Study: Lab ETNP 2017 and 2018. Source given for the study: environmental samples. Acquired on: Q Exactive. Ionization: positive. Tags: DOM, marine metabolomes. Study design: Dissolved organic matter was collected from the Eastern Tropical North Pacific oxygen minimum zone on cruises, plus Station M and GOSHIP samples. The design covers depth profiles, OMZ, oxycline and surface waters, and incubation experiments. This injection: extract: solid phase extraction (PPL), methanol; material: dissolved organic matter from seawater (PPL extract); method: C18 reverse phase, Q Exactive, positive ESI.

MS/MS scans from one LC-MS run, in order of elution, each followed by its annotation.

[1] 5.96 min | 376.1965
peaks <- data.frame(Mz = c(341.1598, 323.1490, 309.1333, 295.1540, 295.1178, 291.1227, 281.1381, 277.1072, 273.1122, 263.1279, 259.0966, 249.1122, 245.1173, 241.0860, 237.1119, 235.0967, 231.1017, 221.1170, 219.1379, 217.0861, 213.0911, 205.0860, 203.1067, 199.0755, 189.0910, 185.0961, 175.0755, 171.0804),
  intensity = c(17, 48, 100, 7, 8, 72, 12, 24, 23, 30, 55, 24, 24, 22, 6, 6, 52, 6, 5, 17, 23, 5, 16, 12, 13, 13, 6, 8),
  ann = c("C17H25O7+ (loss of H2O + NH3)", "C17H23O6+ (loss of 2 H2O + NH3)", "C16H21O6+ (loss of CH9NO2)", "C16H23O5+ (loss of CH7NO3)", "C15H19O6+ (loss of C2H11NO2)", "C16H19O5+ (loss of CH11NO3)", "C15H21O5+ (loss of C2H9NO3)", "C15H17O5+ (loss of C2H13NO3)", "C16H17O4+", "C15H19O4+", "C15H15O4+", "C14H17O4+", "C15H17O3+", NA, NA, NA, "C14H15O3+", NA, "C14H19O2+", NA, "C14H13O2+", "C12H13O3+", "C13H15O2+", "C13H11O2+", "C12H13O2+", "C13H13O+", "C11H11O2+", "C12H11O+"))
ID: C17H30NO8+; most likely C17H26O8 as [M+NH4]+. No structure assigned.

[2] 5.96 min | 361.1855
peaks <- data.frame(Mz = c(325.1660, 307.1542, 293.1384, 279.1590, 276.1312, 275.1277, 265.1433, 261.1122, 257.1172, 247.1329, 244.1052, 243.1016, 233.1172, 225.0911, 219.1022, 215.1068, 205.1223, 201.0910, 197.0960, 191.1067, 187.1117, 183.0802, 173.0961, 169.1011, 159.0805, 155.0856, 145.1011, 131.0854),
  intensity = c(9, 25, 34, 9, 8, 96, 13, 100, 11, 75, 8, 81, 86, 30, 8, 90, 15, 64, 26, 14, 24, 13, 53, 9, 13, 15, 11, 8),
  ann = c(NA, "C17H23O5+ (loss of 3 H2O)", "C16H21O5+ (loss of CH8O3)", "C16H23O4+ (loss of CH6O4)", NA, "C16H19O4+ (loss of CH10O4)", "C15H21O4+ (loss of C2H8O4)", "C15H17O4+", "C16H17O3+", "C15H19O3+", NA, "C15H15O3+", "C14H17O3+", NA, NA, "C14H15O2+", NA, NA, "C14H13O+", "C12H15O2+", "C13H15O+", "C13H11O+", "C12H13O+", "C13H13+", "C11H11O+", "C12H11+", "C11H13+", "C10H11+"))
ID: C17H29O8+; most likely C17H28O8 as [M+H]+. No structure assigned.

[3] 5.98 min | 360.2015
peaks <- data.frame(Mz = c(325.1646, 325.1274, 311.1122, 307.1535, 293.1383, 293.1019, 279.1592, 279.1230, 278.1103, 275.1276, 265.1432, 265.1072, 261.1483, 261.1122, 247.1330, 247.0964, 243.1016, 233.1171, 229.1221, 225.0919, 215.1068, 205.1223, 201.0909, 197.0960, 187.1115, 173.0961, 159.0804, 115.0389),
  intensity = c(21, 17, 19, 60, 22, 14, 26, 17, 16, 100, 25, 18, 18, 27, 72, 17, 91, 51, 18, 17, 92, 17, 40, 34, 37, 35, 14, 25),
  ann = c("C17H25O6+ (loss of H2O + NH3)", NA, NA, "C17H23O5+ (loss of 2 H2O + NH3)", "C16H21O5+ (loss of CH9NO2)", NA, "C16H23O4+ (loss of CH7NO3)", "C15H19O5+ (loss of C2H11NO2)", NA, "C16H19O4+ (loss of CH11NO3)", "C15H21O4+ (loss of C2H9NO3)", "C14H17O5+ (loss of C3H13NO2)", "C16H21O3+ (loss of CH9NO4)", "C15H17O4+ (loss of C2H13NO3)", "C15H19O3+", "C14H15O4+", "C15H15O3+", "C14H17O3+", "C15H17O2+", NA, "C14H15O2+", NA, NA, "C14H13O+", "C13H15O+", "C12H13O+", "C11H11O+", "C5H7O3+"))
ID: C17H30NO7+; most likely C17H26O7 as [M+NH4]+. No structure assigned.

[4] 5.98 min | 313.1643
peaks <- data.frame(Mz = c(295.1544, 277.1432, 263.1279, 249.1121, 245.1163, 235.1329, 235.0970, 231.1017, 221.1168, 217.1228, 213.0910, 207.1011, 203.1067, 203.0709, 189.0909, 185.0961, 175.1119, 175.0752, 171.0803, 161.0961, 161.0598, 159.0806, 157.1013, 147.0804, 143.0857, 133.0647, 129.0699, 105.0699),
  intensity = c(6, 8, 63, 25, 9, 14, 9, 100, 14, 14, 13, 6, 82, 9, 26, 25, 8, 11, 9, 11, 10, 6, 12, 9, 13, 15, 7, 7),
  ann = c("C16H23O5+ (loss of H2O)", "C16H21O4+ (loss of 2 H2O)", "C15H19O4+ (loss of CH6O2)", "C14H17O4+ (loss of C2H8O2)", NA, "C14H19O3+ (loss of C2H6O3)", "C13H15O4+ (loss of C3H10O2)", "C14H15O3+ (loss of C2H10O3)", "C13H17O3+ (loss of C3H8O3)", "C14H17O2+ (loss of C2H8O4)", "C14H13O2+", "C12H15O3+", "C13H15O2+", NA, NA, "C13H13O+", "C12H15O+", NA, "C12H11O+", "C11H13O+", "C10H9O2+", "C11H11O+", "C12H13+", "C10H11O+", "C11H11+", "C9H9O+", "C10H9+", "C8H9+"))
ID: C16H25O6+; most likely C16H24O6 as [M+H]+. No structure assigned.

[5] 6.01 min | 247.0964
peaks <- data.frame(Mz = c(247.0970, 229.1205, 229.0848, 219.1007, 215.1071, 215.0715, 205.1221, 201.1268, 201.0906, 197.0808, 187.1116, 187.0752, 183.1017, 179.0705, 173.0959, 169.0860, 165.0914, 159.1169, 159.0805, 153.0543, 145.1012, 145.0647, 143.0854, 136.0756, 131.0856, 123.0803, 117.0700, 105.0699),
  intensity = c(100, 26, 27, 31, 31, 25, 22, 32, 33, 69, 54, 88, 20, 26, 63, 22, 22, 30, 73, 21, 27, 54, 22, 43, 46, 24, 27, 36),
  ann = c("precursor", NA, NA, "C13H15O3+ (loss of CO)", NA, NA, NA, NA, "C13H13O2+ (loss of CH2O2)", "C10H13O4+ (loss of C4H2)", NA, "C12H11O2+ (loss of C2H4O2)", NA, "C10H11O3+ (loss of C4H4O)", "C12H13O+ (loss of C2H2O3)", NA, "C10H13O2+ (loss of C4H2O2)", "C12H15+ (loss of C2O4)", "C11H11O+ (loss of C3H4O3)", "C8H9O3+ (loss of C6H6O)", "C11H13+", "C10H9O+", "C11H11+", NA, "C10H11+", "C8H11O+", "C9H9+", "C8H9+"))
ID: Ion formula C14H15O4+; adduct and structure open.

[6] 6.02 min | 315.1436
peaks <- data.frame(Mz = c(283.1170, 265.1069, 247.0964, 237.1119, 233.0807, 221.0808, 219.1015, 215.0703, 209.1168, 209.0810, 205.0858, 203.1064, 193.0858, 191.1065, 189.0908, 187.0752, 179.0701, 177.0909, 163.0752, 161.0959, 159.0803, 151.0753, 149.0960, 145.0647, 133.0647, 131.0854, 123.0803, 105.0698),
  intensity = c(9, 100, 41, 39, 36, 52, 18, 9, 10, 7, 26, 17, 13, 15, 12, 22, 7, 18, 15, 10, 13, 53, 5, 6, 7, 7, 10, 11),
  ann = c("C14H19O6+ (loss of CH4O)", "C14H17O5+ (loss of CH6O2)", "C14H15O4+ (loss of CH8O3)", "C13H17O4+ (loss of C2H6O3)", "C13H13O4+ (loss of C2H10O3)", "C12H13O4+ (loss of C3H10O3)", "C13H15O3+ (loss of C2H8O4)", "C13H11O3+", "C12H17O3+", "C11H13O4+", "C12H13O3+", "C13H15O2+", "C11H13O3+", "C12H15O2+", "C12H13O2+", "C12H11O2+", "C10H11O3+", "C11H13O2+", "C10H11O2+", "C11H13O+", "C11H11O+", "C9H11O2+", "C10H13O+", "C10H9O+", "C9H9O+", "C10H11+", "C8H11O+", "C8H9+"))
ID: C15H23O7+; most likely C15H22O7 as [M+H]+. No structure assigned.

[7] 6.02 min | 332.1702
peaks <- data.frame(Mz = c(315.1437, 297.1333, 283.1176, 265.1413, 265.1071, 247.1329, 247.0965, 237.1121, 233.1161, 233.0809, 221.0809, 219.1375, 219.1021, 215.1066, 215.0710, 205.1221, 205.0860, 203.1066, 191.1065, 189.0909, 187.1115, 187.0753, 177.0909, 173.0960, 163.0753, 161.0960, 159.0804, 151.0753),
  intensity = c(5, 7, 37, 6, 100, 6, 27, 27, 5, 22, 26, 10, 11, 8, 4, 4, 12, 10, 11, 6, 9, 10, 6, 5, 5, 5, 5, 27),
  ann = c("C15H23O7+ (loss of NH3)", "C15H21O6+ (loss of H2O + NH3)", "C14H19O6+ (loss of CH7NO)", NA, "C14H17O5+ (loss of CH9NO2)", NA, "C14H15O4+ (loss of CH11NO3)", "C13H17O4+ (loss of C2H9NO3)", NA, "C13H13O4+ (loss of C2H13NO3)", "C12H13O4+", "C14H19O2+", "C13H15O3+", "C14H15O2+", "C13H11O3+", "C13H17O2+", "C12H13O3+", "C13H15O2+", "C12H15O2+", "C12H13O2+", "C13H15O+", "C12H11O2+", "C11H13O2+", "C12H13O+", "C10H11O2+", "C11H13O+", "C11H11O+", "C9H11O2+"))
ID: C15H26NO7+; most likely C15H22O7 as [M+NH4]+. No structure assigned.

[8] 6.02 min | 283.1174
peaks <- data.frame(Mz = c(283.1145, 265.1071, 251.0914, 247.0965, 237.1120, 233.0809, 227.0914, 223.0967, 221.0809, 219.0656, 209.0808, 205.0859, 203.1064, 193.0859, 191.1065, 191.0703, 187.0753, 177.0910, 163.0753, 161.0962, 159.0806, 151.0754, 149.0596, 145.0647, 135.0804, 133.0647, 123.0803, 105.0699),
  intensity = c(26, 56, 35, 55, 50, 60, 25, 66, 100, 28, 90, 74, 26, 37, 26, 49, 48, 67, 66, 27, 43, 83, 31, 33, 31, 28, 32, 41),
  ann = c("precursor", "C14H17O5+ (loss of H2O)", "C13H15O5+ (loss of CH4O)", "C14H15O4+ (loss of 2 H2O)", "C13H17O4+ (loss of CH2O2)", "C13H13O4+ (loss of CH6O2)", "C11H15O5+ (loss of C3H4O)", "C12H15O4+ (loss of C2H4O2)", "C12H13O4+ (loss of C2H6O2)", "C12H11O4+ (loss of C2H8O2)", "C11H13O4+ (loss of C3H6O2)", "C12H13O3+ (loss of C2H6O3)", "C13H15O2+ (loss of CH4O4)", "C11H13O3+ (loss of C3H6O3)", "C12H15O2+ (loss of C2H4O4)", "C11H11O3+ (loss of C3H8O3)", "C12H11O2+ (loss of C2H8O4)", "C11H13O2+", "C10H11O2+", "C11H13O+", "C11H11O+", "C9H11O2+", "C9H9O2+", "C10H9O+", "C9H11O+", "C9H9O+", "C8H11O+", "C8H9+"))
ID: Ion formula C14H19O6+; adduct and structure open. May be an in-source fragment of 7.

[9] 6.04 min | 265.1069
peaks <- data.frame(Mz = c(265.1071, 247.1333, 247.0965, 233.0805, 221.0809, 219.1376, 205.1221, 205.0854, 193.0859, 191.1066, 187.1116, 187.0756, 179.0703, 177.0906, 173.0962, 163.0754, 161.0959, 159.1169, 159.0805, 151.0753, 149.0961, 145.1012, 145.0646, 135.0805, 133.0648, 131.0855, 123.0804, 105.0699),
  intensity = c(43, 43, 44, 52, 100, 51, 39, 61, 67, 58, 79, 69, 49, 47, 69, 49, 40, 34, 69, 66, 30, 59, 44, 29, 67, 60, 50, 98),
  ann = c("precursor", NA, "C14H15O4+ (loss of H2O)", "C13H13O4+ (loss of CH4O)", "C12H13O4+ (loss of C2H4O)", NA, NA, "C12H13O3+ (loss of C2H4O2)", "C11H13O3+ (loss of C3H4O2)", "C12H15O2+ (loss of C2H2O3)", "C13H15O+ (loss of CH2O4)", "C12H11O2+ (loss of C2H6O3)", "C10H11O3+ (loss of C4H6O2)", "C11H13O2+ (loss of C3H4O3)", "C12H13O+ (loss of C2H4O4)", "C10H11O2+", "C11H13O+", "C12H15+", "C11H11O+", "C9H11O2+", "C10H13O+", "C11H13+", "C10H9O+", "C9H11O+", "C9H9O+", "C10H11+", "C8H11O+", "C8H9+"))
ID: Ion formula C14H17O5+; adduct and structure open.

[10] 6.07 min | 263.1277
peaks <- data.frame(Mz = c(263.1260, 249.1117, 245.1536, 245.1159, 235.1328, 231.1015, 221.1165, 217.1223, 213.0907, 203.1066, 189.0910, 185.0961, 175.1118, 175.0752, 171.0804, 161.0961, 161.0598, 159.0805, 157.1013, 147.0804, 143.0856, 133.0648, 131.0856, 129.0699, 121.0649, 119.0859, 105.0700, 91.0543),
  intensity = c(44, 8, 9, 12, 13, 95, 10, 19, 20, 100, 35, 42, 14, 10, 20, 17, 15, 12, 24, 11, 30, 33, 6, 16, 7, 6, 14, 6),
  ann = c("precursor", "C14H17O4+ (loss of CH2)", NA, NA, "C14H19O3+ (loss of CO)", "C14H15O3+ (loss of CH4O)", "C13H17O3+ (loss of C2H2O)", "C14H17O2+ (loss of CH2O2)", "C14H13O2+ (loss of CH6O2)", "C13H15O2+ (loss of C2H4O2)", "C12H13O2+ (loss of C3H6O2)", "C13H13O+ (loss of C2H6O3)", "C12H15O+ (loss of C3H4O3)", "C11H11O2+ (loss of C4H8O2)", "C12H11O+ (loss of C3H8O3)", "C11H13O+", "C10H9O2+", "C11H11O+", "C12H13+", "C10H11O+", "C11H11+", "C9H9O+", "C10H11+", "C10H9+", "C8H9O+", "C9H11+", "C8H9+", "C7H7+"))
ID: Ion formula C15H19O4+; adduct and structure open.

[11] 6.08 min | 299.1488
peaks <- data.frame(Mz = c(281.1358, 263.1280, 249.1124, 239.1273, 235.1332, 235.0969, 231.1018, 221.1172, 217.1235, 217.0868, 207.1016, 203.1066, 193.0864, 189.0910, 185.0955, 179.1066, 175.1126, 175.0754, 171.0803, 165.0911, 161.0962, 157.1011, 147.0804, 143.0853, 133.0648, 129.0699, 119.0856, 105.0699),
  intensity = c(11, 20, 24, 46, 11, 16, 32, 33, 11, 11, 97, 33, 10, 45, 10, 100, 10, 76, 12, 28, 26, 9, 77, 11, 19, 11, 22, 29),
  ann = c(NA, "C15H19O4+ (loss of 2 H2O)", "C14H17O4+ (loss of CH6O2)", "C13H19O4+ (loss of C2H4O2)", "C14H19O3+ (loss of CH2O2 + H2O)", "C13H15O4+ (loss of C2H8O2)", "C14H15O3+ (loss of CH8O3)", "C13H17O3+ (loss of C2H6O3)", NA, "C13H13O3+ (loss of C2H10O3)", "C12H15O3+ (loss of C3H8O3)", "C13H15O2+ (loss of C2H8O4)", "C11H13O3+", "C12H13O2+", "C13H13O+", "C11H15O2+", "C12H15O+", NA, "C12H11O+", "C10H13O2+", "C11H13O+", "C12H13+", "C10H11O+", "C11H11+", "C9H9O+", "C10H9+", "C9H11+", "C8H9+"))
ID: Ion formula C15H23O6+; adduct and structure open.

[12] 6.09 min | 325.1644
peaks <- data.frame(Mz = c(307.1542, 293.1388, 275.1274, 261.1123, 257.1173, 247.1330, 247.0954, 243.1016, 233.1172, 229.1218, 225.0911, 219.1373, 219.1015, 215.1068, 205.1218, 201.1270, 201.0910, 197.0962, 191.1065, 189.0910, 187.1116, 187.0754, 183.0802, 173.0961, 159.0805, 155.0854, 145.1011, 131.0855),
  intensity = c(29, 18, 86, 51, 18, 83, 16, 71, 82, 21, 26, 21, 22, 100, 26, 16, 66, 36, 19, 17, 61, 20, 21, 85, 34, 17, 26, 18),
  ann = c("C17H23O5+ (loss of H2O)", "C16H21O5+ (loss of CH4O)", "C16H19O4+ (loss of CH6O2)", "C15H17O4+ (loss of C2H8O2)", "C16H17O3+ (loss of CH8O3)", "C15H19O3+ (loss of C2H6O3)", NA, "C15H15O3+ (loss of C2H10O3)", "C14H17O3+ (loss of C3H8O3)", "C15H17O2+ (loss of C2H8O4)", "C15H13O2+", "C14H19O2+", "C13H15O3+", "C14H15O2+", "C13H17O2+", "C14H17O+", NA, "C14H13O+", "C12H15O2+", "C12H13O2+", "C13H15O+", NA, NA, "C12H13O+", "C11H11O+", "C12H11+", "C11H13+", "C10H11+"))
ID: C17H25O6+; most likely C17H24O6 as [M+H]+. No structure assigned.

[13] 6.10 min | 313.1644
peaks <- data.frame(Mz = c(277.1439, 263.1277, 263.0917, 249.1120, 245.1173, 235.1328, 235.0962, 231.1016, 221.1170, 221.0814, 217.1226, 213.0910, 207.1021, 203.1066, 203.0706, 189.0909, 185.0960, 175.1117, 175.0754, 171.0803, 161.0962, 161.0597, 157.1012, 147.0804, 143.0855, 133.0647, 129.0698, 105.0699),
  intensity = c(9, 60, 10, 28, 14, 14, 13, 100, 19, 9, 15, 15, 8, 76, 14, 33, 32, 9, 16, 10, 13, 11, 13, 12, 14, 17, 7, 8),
  ann = c("C16H21O4+ (loss of 2 H2O)", "C15H19O4+ (loss of CH6O2)", NA, "C14H17O4+ (loss of C2H8O2)", "C15H17O3+ (loss of CH8O3)", "C14H19O3+ (loss of C2H6O3)", "C13H15O4+ (loss of C3H10O2)", "C14H15O3+ (loss of C2H10O3)", "C13H17O3+ (loss of C3H8O3)", NA, "C14H17O2+ (loss of C2H8O4)", "C14H13O2+", "C12H15O3+", "C13H15O2+", NA, NA, "C13H13O+", "C12H15O+", NA, "C12H11O+", "C11H13O+", "C10H9O2+", "C12H13+", "C10H11O+", "C11H11+", "C9H9O+", "C10H9+", "C8H9+"))
ID: C16H25O6+; most likely C16H24O6 as [M+H]+. No structure assigned.

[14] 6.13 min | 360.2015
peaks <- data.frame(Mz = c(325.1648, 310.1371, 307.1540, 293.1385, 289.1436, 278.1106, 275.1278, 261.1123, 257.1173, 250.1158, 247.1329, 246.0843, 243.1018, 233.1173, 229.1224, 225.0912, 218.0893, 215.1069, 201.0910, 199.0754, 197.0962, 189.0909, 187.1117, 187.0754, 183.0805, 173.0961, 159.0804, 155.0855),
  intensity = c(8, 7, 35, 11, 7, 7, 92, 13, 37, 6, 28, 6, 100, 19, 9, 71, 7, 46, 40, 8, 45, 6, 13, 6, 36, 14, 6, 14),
  ann = c("C17H25O6+ (loss of H2O + NH3)", NA, "C17H23O5+ (loss of 2 H2O + NH3)", "C16H21O5+ (loss of CH9NO2)", "C17H21O4+ (loss of H9NO3)", NA, "C16H19O4+ (loss of CH11NO3)", "C15H17O4+ (loss of C2H13NO3)", "C16H17O3+", NA, "C15H19O3+", NA, "C15H15O3+", "C14H17O3+", "C15H17O2+", NA, NA, "C14H15O2+", NA, NA, "C14H13O+", "C12H13O2+", "C13H15O+", "C12H11O2+", "C13H11O+", "C12H13O+", "C11H11O+", "C12H11+"))
ID: C17H30NO7+; most likely C17H26O7 as [M+NH4]+. No structure assigned.

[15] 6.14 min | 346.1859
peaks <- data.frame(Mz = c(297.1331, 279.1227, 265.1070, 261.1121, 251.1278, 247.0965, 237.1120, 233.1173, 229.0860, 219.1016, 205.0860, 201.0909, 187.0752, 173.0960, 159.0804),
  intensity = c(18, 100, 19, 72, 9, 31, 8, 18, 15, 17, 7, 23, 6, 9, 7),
  ann = c("C15H21O6+ (loss of CH7NO)", "C15H19O5+ (loss of CH9NO2)", "C14H17O5+ (loss of C2H11NO2)", "C15H17O4+ (loss of CH11NO3)", "C14H19O4+ (loss of C2H9NO3)", "C14H15O4+ (loss of C2H13NO3)", "C13H17O4+", "C14H17O3+", "C14H13O3+", "C13H15O3+", NA, "C13H13O2+", "C12H11O2+", "C12H13O+", "C11H11O+"))
ID: C16H28NO7+; most likely C16H24O7 as [M+NH4]+. No structure assigned.

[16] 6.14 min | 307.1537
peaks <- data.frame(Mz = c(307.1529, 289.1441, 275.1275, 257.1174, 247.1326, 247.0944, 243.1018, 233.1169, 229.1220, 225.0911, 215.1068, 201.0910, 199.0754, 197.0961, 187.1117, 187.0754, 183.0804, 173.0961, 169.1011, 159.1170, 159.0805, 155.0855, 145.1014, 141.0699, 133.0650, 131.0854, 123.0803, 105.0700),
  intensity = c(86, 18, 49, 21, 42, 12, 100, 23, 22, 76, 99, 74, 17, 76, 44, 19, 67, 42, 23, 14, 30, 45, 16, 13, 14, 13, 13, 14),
  ann = c("precursor", "C17H21O4+ (loss of H2O)", "C16H19O4+ (loss of CH4O)", "C16H17O3+ (loss of CH6O2)", "C15H19O3+ (loss of C2H4O2)", NA, "C15H15O3+ (loss of C2H8O2)", "C14H17O3+ (loss of C3H6O2)", "C15H17O2+ (loss of C2H6O3)", "C15H13O2+ (loss of C2H10O3)", "C14H15O2+ (loss of C3H8O3)", "C13H13O2+", NA, "C14H13O+", "C13H15O+", "C12H11O2+", NA, "C12H13O+", "C13H13+", "C12H15+", "C11H11O+", "C12H11+", "C11H13+", "C11H9+", "C9H9O+", "C10H11+", "C8H11O+", "C8H9+"))
ID: Ion formula C17H23O5+; adduct and structure open.

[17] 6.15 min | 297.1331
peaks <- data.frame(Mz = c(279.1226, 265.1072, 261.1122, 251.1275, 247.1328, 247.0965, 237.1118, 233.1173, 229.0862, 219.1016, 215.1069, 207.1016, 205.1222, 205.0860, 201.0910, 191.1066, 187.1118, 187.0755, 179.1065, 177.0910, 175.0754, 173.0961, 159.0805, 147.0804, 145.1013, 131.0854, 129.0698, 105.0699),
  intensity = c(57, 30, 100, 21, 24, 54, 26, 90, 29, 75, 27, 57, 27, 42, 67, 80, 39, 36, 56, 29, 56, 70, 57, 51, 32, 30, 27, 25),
  ann = c("C15H19O5+ (loss of H2O)", "C14H17O5+ (loss of CH4O)", "C15H17O4+ (loss of 2 H2O)", "C14H19O4+ (loss of CH2O2)", NA, "C14H15O4+ (loss of CH6O2)", "C13H17O4+ (loss of C2H4O2)", "C14H17O3+ (loss of CH2O2 + H2O)", "C14H13O3+ (loss of CH8O3)", "C13H15O3+ (loss of C2H6O3)", "C14H15O2+ (loss of CH6O4)", "C12H15O3+ (loss of C3H6O3)", "C13H17O2+ (loss of C2H4O4)", "C12H13O3+ (loss of C3H8O3)", "C13H13O2+ (loss of C2H8O4)", "C12H15O2+", "C13H15O+", "C12H11O2+", "C11H15O2+", "C11H13O2+", "C11H11O2+", "C12H13O+", "C11H11O+", "C10H11O+", "C11H13+", "C10H11+", "C10H9+", "C8H9+"))
ID: Ion formula C15H21O6+; adduct and structure open.

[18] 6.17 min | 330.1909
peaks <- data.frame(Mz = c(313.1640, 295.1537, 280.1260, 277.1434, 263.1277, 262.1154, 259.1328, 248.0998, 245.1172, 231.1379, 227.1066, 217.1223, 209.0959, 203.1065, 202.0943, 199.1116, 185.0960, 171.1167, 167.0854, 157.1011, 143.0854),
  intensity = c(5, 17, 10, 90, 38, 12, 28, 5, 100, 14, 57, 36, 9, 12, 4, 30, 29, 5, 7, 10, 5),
  ann = c("C16H25O6+ (loss of NH3)", "C16H23O5+ (loss of H2O + NH3)", NA, "C16H21O4+ (loss of 2 H2O + NH3)", "C15H19O4+ (loss of CH9NO2)", NA, "C16H19O3+ (loss of H9NO3)", NA, "C15H17O3+ (loss of CH11NO3)", "C15H19O2+ (loss of CH9NO4)", "C15H15O2+", "C14H17O2+", NA, "C13H15O2+", NA, "C14H15O+", "C13H13O+", "C13H15+", "C13H11+", "C12H13+", "C11H11+"))
ID: C16H28NO6+; most likely C16H24O6 as [M+NH4]+. No structure assigned.

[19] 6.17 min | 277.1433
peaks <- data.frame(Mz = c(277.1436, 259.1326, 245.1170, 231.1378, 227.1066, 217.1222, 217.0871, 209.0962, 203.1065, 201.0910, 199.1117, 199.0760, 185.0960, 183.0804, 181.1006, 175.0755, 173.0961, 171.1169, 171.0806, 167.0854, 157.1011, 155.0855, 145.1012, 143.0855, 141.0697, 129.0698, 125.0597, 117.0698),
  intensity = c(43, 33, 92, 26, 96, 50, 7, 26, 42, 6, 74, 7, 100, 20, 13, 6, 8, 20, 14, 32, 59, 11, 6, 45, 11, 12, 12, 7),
  ann = c("precursor", "C16H19O3+ (loss of H2O)", "C15H17O3+ (loss of CH4O)", "C15H19O2+ (loss of CH2O2)", "C15H15O2+ (loss of CH6O2)", "C14H17O2+ (loss of C2H4O2)", NA, "C15H13O+ (loss of CH8O3)", "C13H15O2+ (loss of C3H6O2)", "C13H13O2+ (loss of C3H8O2)", "C14H15O+ (loss of C2H6O3)", "C13H11O2+ (loss of C3H10O2)", "C13H13O+ (loss of C3H8O3)", "C13H11O+ (loss of C3H10O3)", "C14H13+ (loss of C2H8O4)", "C11H11O2+", "C12H13O+", "C13H15+", "C12H11O+", "C13H11+", "C12H13+", "C12H11+", "C11H13+", "C11H11+", "C11H9+", "C10H9+", "C7H9O2+", "C9H9+"))
ID: Ion formula C16H21O4+; adduct and structure open.

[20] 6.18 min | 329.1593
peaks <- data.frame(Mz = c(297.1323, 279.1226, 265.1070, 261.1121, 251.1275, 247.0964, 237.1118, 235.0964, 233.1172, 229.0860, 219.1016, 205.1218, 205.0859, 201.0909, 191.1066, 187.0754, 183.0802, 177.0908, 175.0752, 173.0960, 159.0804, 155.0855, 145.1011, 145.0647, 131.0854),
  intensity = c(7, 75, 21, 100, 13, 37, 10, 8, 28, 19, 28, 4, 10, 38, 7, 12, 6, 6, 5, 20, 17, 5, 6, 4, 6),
  ann = c(NA, "C15H19O5+ (loss of CH6O2)", "C14H17O5+ (loss of C2H8O2)", "C15H17O4+ (loss of CH8O3)", "C14H19O4+ (loss of C2H6O3)", "C14H15O4+ (loss of C2H10O3)", "C13H17O4+ (loss of C3H8O3)", "C13H15O4+ (loss of C3H10O3)", "C14H17O3+ (loss of C2H8O4)", "C14H13O3+", "C13H15O3+", "C13H17O2+", NA, "C13H13O2+", "C12H15O2+", NA, "C13H11O+", "C11H13O2+", "C11H11O2+", "C12H13O+", "C11H11O+", "C12H11+", "C11H13+", "C10H9O+", "C10H11+"))
ID: C16H25O7+; most likely C16H24O7 as [M+H]+. No structure assigned.
